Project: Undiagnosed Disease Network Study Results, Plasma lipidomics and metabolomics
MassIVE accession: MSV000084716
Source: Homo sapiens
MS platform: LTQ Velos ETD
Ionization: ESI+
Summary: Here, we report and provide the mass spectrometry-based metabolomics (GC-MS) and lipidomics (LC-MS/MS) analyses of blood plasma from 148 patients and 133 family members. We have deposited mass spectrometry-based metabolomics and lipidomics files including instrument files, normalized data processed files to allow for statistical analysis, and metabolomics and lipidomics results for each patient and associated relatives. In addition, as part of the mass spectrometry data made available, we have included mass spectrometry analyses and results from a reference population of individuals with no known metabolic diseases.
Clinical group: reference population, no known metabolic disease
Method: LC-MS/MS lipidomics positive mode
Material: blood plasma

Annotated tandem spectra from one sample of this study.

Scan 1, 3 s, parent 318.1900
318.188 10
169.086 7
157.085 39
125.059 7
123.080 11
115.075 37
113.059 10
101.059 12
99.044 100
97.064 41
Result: The ion is C15H28NO6+.
Annotated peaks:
  97.064 C6H9O+
  99.044 C5H7O2+
  101.059 C5H9O2+
  113.059 C6H9O2+
  115.075 C6H11O2+
  123.080 C8H11O+
  125.059 C7H9O2+
  157.085 C8H13O3+
  169.086 C9H13O3+
  318.188 C15H28NO6+ precursor

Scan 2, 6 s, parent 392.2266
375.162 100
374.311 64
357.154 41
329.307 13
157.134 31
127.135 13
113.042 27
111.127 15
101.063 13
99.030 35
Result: Unknown.

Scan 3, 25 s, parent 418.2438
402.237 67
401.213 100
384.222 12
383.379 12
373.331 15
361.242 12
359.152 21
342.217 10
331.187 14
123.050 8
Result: Unassigned.

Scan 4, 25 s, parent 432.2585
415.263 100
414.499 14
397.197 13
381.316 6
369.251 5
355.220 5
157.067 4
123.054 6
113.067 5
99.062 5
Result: Unknown.

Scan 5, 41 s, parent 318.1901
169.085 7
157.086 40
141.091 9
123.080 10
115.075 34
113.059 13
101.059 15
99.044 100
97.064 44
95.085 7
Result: The ion is C15H28NO6+.
Annotated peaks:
  95.085 C7H11+
  97.064 C6H9O+
  99.044 C5H7O2+
  101.059 C5H9O2+
  113.059 C6H9O2+
  115.075 C6H11O2+
  123.080 C8H11O+
  141.091 C8H13O2+
  157.086 C8H13O3+
  169.085 C9H13O3+

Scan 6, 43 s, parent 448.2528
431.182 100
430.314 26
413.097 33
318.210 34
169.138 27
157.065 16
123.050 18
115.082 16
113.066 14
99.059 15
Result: Not annotated.

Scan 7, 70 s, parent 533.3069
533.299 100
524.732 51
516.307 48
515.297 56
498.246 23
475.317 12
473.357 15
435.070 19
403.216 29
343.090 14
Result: Not annotated.

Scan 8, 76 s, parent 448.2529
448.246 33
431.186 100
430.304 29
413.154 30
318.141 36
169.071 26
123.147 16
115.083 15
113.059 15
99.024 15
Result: No annotation.

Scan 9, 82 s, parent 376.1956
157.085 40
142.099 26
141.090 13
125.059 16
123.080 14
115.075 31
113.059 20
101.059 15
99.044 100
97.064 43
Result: The ion is C17H30NO8+.
Annotated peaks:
  97.064 C6H9O+
  99.044 C5H7O2+
  101.059 C5H9O2+
  113.059 C6H9O2+
  115.075 C6H11O2+
  123.080 C8H11O+
  125.059 C7H9O2+
  141.090 C8H13O2+
  157.085 C8H13O3+

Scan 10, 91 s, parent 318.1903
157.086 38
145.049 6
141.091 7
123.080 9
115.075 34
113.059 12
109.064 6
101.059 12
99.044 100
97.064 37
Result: The ion is C15H28NO6+.
Annotated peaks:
  97.064 C6H9O+
  99.044 C5H7O2+
  101.059 C5H9O2+
  109.064 C7H9O+
  113.059 C6H9O2+
  115.075 C6H11O2+
  123.080 C8H11O+
  141.091 C8H13O2+
  145.049 C6H9O4+
  157.086 C8H13O3+

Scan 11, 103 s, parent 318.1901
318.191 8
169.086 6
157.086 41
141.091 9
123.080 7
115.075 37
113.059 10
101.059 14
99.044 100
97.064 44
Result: C15H28NO6+; most likely C15H24O6 as [M+NH4]+. No structure assigned.
Annotated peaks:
  97.064 C6H9O+
  99.044 C5H7O2+
  101.059 C5H9O2+
  113.059 C6H9O2+
  115.075 C6H11O2+
  123.080 C8H11O+
  141.091 C8H13O2+
  157.086 C8H13O3+
  169.086 C9H13O3+
  318.191 C15H28NO6+ precursor

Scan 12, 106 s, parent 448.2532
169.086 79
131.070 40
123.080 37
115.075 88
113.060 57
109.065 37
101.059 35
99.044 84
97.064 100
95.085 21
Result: Best ion formula, uncertain: C21H38NO9+.
Annotated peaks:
  95.085 C7H11+
  97.064 C6H9O+
  99.044 C5H7O2+
  101.059 C5H9O2+
  109.065 C7H9O+
  113.060 C6H9O2+
  115.075 C6H11O2+
  123.080 C8H11O+
  131.070 C6H11O3+
  169.086 C9H13O3+

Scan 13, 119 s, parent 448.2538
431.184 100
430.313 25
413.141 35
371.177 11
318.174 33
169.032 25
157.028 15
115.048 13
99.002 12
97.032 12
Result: Unassigned.

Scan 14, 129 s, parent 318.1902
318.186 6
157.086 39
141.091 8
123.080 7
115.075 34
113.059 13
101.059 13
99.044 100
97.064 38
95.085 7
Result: The ion is C15H28NO6+.
Annotated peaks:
  95.085 C7H11+
  97.064 C6H9O+
  99.044 C5H7O2+
  101.059 C5H9O2+
  113.059 C6H9O2+
  115.075 C6H11O2+
  123.080 C8H11O+
  141.091 C8H13O2+
  157.086 C8H13O3+

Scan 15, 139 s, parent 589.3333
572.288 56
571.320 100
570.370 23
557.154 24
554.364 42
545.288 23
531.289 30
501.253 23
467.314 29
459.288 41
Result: Unknown.

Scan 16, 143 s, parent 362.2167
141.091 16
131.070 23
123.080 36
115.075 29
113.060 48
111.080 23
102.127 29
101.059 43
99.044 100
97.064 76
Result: The ion is C17H32NO7+.
Annotated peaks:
  97.064 C6H9O+
  99.044 C5H7O2+
  101.059 C5H9O2+
  111.080 C7H11O+
  113.060 C6H9O2+
  115.075 C6H11O2+
  123.080 C8H11O+
  131.070 C6H11O3+
  141.091 C8H13O2+

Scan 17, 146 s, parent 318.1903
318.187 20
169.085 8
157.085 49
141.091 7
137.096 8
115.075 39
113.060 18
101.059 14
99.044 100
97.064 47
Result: C15H28NO6+; most likely C15H24O6 as [M+NH4]+. No structure assigned.
Annotated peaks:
  97.064 C6H9O+
  99.044 C5H7O2+
  101.059 C5H9O2+
  113.060 C6H9O2+
  115.075 C6H11O2+
  137.096 C9H13O+
  141.091 C8H13O2+
  157.085 C8H13O3+
  169.085 C9H13O3+
  318.187 C15H28NO6+ precursor

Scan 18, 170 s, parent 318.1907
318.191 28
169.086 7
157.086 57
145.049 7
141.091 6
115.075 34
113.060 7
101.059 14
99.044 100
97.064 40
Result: The ion is C15H28NO6+.
Annotated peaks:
  97.064 C6H9O+
  99.044 C5H7O2+
  101.059 C5H9O2+
  113.060 C6H9O2+
  115.075 C6H11O2+
  141.091 C8H13O2+
  145.049 C6H9O4+
  157.086 C8H13O3+
  169.086 C9H13O3+
  318.191 C15H28NO6+ precursor

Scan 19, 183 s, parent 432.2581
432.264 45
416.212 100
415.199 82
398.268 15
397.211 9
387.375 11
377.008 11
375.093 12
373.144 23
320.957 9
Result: No annotation.

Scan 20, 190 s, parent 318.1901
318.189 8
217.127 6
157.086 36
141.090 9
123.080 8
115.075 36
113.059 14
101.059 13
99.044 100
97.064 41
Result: C15H28NO6+; most likely C15H24O6 as [M+NH4]+. No structure assigned.
Annotated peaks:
  97.064 C6H9O+
  99.044 C5H7O2+
  101.059 C5H9O2+
  113.059 C6H9O2+
  115.075 C6H11O2+
  123.080 C8H11O+
  141.090 C8H13O2+
  157.086 C8H13O3+
  318.189 C15H28NO6+ precursor

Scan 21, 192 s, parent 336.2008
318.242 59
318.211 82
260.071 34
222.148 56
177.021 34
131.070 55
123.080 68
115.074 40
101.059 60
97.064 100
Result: The ion is C15H30NO7+. Another ion of the same compound would help confirm this.
Annotated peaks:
  97.064 C6H9O+
  101.059 C5H9O2+
  115.074 C6H11O2+
  123.080 C8H11O+
  131.070 C6H11O3+
  222.148 C13H20NO2+

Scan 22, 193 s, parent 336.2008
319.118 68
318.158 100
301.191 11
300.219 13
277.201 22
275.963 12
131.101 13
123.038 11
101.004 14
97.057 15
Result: Unknown.

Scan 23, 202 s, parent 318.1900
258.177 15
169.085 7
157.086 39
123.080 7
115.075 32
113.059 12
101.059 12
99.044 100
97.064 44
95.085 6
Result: C15H28NO6+; most likely C15H24O6 as [M+NH4]+. No structure assigned.
Annotated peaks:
  95.085 C7H11+
  97.064 C6H9O+
  99.044 C5H7O2+
  101.059 C5H9O2+
  113.059 C6H9O2+
  115.075 C6H11O2+
  123.080 C8H11O+
  157.086 C8H13O3+
  169.085 C9H13O3+

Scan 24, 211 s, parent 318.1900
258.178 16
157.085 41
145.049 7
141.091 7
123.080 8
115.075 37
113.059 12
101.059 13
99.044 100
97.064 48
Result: C15H28NO6+; most likely C15H24O6 as [M+NH4]+. No structure assigned.
Annotated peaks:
  97.064 C6H9O+
  99.044 C5H7O2+
  101.059 C5H9O2+
  113.059 C6H9O2+
  115.075 C6H11O2+
  123.080 C8H11O+
  141.091 C8H13O2+
  145.049 C6H9O4+
  157.085 C8H13O3+

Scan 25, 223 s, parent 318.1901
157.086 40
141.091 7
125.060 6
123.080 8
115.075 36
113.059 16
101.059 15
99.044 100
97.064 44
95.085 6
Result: C15H28NO6+; most likely C15H24O6 as [M+NH4]+. No structure assigned.
Annotated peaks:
  95.085 C7H11+
  97.064 C6H9O+
  99.044 C5H7O2+
  101.059 C5H9O2+
  113.059 C6H9O2+
  115.075 C6H11O2+
  123.080 C8H11O+
  125.060 C7H9O2+
  141.091 C8H13O2+
  157.086 C8H13O3+

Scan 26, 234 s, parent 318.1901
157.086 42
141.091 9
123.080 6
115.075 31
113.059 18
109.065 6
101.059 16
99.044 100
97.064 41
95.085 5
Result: C15H28NO6+; most likely C15H24O6 as [M+NH4]+. No structure assigned.
Annotated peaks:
  95.085 C7H11+
  97.064 C6H9O+
  99.044 C5H7O2+
  101.059 C5H9O2+
  109.065 C7H9O+
  113.059 C6H9O2+
  115.075 C6H11O2+
  123.080 C8H11O+
  141.091 C8H13O2+
  157.086 C8H13O3+

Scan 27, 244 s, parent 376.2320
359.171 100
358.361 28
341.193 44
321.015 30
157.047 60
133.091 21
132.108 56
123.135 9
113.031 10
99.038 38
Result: Not annotated.

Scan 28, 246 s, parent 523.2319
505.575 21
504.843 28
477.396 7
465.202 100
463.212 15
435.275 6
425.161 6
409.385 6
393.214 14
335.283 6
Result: No confident match or formula.

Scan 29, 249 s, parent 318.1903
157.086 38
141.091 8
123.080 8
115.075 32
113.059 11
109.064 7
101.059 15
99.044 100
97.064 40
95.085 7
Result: The ion is C15H28NO6+.
Annotated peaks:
  95.085 C7H11+
  97.064 C6H9O+
  99.044 C5H7O2+
  101.059 C5H9O2+
  109.064 C7H9O+
  113.059 C6H9O2+
  115.075 C6H11O2+
  123.080 C8H11O+
  141.091 C8H13O2+
  157.086 C8H13O3+

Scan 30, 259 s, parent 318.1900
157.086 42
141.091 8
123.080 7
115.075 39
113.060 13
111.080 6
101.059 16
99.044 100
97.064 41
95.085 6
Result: C15H28NO6+; most likely C15H24O6 as [M+NH4]+. No structure assigned.
Annotated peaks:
  95.085 C7H11+
  97.064 C6H9O+
  99.044 C5H7O2+
  101.059 C5H9O2+
  111.080 C7H11O+
  113.060 C6H9O2+
  115.075 C6H11O2+
  123.080 C8H11O+
  141.091 C8H13O2+
  157.086 C8H13O3+

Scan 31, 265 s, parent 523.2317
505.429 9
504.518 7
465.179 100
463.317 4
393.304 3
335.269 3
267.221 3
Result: Unassigned.

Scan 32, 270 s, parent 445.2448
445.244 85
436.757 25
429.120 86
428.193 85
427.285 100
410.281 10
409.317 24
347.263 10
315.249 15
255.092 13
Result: No confident match or formula.

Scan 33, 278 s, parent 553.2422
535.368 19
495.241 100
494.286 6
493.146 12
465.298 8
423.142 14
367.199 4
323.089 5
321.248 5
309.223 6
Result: Not annotated.

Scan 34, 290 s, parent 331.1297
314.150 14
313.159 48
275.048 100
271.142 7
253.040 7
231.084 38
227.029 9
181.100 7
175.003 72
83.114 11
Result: Unknown.

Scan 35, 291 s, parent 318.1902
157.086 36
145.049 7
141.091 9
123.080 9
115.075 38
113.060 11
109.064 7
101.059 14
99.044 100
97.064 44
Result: The ion is C15H28NO6+.
Annotated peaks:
  97.064 C6H9O+
  99.044 C5H7O2+
  101.059 C5H9O2+
  109.064 C7H9O+
  113.060 C6H9O2+
  115.075 C6H11O2+
  123.080 C8H11O+
  141.091 C8H13O2+
  145.049 C6H9O4+
  157.086 C8H13O3+

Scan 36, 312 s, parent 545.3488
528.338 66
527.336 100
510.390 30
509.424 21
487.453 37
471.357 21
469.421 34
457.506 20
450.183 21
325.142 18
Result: Unknown.

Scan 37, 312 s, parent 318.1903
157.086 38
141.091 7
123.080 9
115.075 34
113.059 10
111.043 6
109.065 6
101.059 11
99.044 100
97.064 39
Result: The ion is C15H28NO6+.
Annotated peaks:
  97.064 C6H9O+
  99.044 C5H7O2+
  101.059 C5H9O2+
  109.065 C7H9O+
  111.043 C6H7O2+
  113.059 C6H9O2+
  115.075 C6H11O2+
  123.080 C8H11O+
  141.091 C8H13O2+
  157.086 C8H13O3+

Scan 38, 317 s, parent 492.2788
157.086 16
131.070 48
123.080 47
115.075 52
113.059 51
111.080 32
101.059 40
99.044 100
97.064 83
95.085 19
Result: The ion is C23H42NO10+.
Annotated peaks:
  95.085 C7H11+
  97.064 C6H9O+
  99.044 C5H7O2+
  101.059 C5H9O2+
  111.080 C7H11O+
  113.059 C6H9O2+
  115.075 C6H11O2+
  123.080 C8H11O+
  131.070 C6H11O3+
  157.086 C8H13O3+
